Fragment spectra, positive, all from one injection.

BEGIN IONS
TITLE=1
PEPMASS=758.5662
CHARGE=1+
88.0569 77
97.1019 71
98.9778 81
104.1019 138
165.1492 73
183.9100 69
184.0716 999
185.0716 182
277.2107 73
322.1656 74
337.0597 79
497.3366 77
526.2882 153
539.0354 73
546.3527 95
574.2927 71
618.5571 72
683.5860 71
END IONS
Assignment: phosphatidylcholine; PC 34:2; C42H80NO8P; [M+H]+. Observed at 7.4 min.
Peak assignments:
- 618.5571 C36H77NO4P+
- 546.3527 C28H53NO7P+
- 497.3366 C28H50O5P+
- 322.1656 C17H24NO5+
- 97.1019 C7H13+

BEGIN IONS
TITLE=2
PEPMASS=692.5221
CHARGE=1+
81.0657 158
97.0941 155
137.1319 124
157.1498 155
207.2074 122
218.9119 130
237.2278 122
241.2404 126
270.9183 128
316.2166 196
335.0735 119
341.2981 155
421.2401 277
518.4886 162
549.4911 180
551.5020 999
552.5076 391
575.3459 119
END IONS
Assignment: Level 3: PE 32:0 | C37H74NO8P | [M+H]+. Observed at 7.1 min.
Peak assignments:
- 551.5020 C35H67O4+
- 518.4886 C34H64NO2+
- 137.1319 C10H17+

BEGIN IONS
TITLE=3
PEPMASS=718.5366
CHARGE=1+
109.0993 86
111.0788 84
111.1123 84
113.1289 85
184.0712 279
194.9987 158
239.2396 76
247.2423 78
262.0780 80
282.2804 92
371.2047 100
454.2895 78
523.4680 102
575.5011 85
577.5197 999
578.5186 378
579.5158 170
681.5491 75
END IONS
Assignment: Ion formula C39H77NO8P+; adduct and structure open. Observed at 6.8 min.
Peak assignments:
- 577.5197 C37H69O4+
- 575.5011 C37H67O4+
- 523.4680 C33H63O4+
- 454.2895 C21H45NO7P+
- 282.2804 C18H36NO+
- 247.2423 C18H31+
- 111.0788 C7H11O+

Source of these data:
Species named by the depositors: Homo sapiens
MS platform: maXis
Preparation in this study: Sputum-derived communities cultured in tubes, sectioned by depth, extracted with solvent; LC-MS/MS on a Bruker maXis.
Material: sputum culture section
Treatment: untreated
Study: 3D WinCF Tubes
